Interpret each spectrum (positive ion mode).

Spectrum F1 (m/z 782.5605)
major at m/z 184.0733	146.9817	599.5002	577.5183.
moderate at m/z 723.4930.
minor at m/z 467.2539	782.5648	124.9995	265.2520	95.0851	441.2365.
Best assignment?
Peaks explained: 723.4930 C39H73NaO8P+, 467.2539 C23H41NaO6P+, 146.9817 C2H5NaO4P+. Ion formula C42H82NNaO8P+; adduct and structure open. (p = 0.97). It comes off at 20.3 min.

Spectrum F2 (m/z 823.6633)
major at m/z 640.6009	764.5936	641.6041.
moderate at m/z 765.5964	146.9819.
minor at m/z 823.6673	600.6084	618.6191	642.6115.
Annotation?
Main product ions: 764.5936 C43H84NNaO6P+, 146.9819 C2H5NaO4P+. C46H93N2NaO6P+; most likely C46H93N2O6P as [M+Na]+. No structure assigned. (p = 0.98). It comes off at 23.5 min.

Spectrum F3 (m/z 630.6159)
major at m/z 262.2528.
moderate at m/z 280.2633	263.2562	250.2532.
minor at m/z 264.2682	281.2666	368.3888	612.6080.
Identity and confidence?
Fragment formulas: 280.2633 C18H34NO+, 264.2682 C18H34N+, 262.2528 C18H32N+, 250.2532 C17H32N+. Ion formula C42H80NO2+; adduct and structure open. (p = 1.00). It comes off at 24.4 min.

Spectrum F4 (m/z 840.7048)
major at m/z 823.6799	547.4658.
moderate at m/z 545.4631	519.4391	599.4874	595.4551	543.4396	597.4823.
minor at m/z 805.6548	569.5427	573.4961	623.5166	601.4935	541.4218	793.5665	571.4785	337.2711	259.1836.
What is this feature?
Peaks explained: 823.6799 C53H91O6+, 543.4396 C35H59O4+, 519.4391 C33H59O4+. Ion formula C53H94NO6+; adduct and structure open. Likely class: Glycerolipids. (p = 0.98). It comes off at 25.8 min.

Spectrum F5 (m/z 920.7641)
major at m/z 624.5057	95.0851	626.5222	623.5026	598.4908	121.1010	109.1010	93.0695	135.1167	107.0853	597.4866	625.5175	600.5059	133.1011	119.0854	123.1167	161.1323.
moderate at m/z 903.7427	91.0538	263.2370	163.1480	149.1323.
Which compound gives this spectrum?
Fragments: 623.5026 C41H67O4+, 121.1010 C9H13+, 109.1010 C8H13+, 95.0851 C7H11+. Lipid: TG 56:8 (C59H98O6, [M+NH4]+). It comes off at 26.4 min.

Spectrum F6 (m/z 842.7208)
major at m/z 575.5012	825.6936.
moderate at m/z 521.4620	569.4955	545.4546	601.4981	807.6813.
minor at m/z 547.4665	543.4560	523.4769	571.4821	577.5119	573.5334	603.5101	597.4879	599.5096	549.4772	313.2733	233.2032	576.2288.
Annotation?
C53H96NO6+; most likely C53H92O6 as [M+NH4]+. No structure assigned. (p = 0.99). It comes off at 26.5 min.

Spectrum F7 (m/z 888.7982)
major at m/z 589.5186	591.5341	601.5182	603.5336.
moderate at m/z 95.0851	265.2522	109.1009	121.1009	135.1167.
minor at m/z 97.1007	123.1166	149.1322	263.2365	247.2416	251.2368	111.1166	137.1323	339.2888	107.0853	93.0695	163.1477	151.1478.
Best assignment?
Peaks explained: 603.5336 C39H71O4+, 601.5182 C39H69O4+, 591.5341 C38H71O4+, 589.5186 C38H69O4+. Lipid: TG 53:3 (C56H102O6, [M+NH4]+). It comes off at 27.7 min.

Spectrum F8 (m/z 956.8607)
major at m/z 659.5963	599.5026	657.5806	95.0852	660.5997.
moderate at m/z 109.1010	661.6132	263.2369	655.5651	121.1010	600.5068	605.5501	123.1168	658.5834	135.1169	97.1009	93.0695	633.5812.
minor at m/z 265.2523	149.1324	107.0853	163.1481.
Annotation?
triacylglycerol; TG 58:4; C61H110O6; [M+NH4]+. It comes off at 28.7 min.

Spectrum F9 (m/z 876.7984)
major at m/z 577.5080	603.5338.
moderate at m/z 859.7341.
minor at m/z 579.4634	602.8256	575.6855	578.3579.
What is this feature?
Assigned ions: 603.5338 C39H71O4+, 579.4634 C35H63O6+. Ion formula C55H106NO6+; adduct and structure open. Likely class: Glycerolipids. (p = 0.98). It comes off at 28.9 min.

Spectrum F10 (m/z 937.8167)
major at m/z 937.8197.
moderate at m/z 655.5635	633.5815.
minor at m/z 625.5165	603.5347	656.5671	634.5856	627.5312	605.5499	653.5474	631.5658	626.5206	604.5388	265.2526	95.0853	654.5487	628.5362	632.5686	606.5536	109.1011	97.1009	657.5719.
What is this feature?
C59H110NaO6+; most likely C59H110O6 as [M+Na]+. No structure assigned. Likely class: Glycerolipids. (p = 0.93). It comes off at 29.1 min.

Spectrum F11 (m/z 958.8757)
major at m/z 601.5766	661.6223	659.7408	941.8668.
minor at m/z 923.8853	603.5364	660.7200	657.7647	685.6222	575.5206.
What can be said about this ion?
Fragment formulas: 659.7408 C47H95+, 603.5364 C39H71O4+, 601.5766 C37H77O5+. C61H116NO6+; most likely C61H112O6 as [M+NH4]+. No structure assigned. (p = 1.00). It comes off at 29.3 min.

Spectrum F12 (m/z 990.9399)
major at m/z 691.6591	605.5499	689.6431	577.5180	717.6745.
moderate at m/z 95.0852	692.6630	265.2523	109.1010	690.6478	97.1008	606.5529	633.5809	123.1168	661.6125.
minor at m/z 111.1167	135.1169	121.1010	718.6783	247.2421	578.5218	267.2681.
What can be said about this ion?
Assigned ions: 717.6745 C47H89O4+, 691.6591 C45H87O4+, 689.6431 C45H85O4+, 605.5499 C39H73O4+, 577.5180 C37H69O4+, 95.0852 C7H11+. Level 3: TG 60:1 | C63H120O6 | [M+NH4]+. It comes off at 31.8 min.

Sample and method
Species: Homo sapiens
Preparation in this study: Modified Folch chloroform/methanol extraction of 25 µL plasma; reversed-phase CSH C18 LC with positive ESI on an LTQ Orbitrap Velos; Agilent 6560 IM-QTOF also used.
Extract: modified Folch chloroform/methanol
Material: plasma
Method: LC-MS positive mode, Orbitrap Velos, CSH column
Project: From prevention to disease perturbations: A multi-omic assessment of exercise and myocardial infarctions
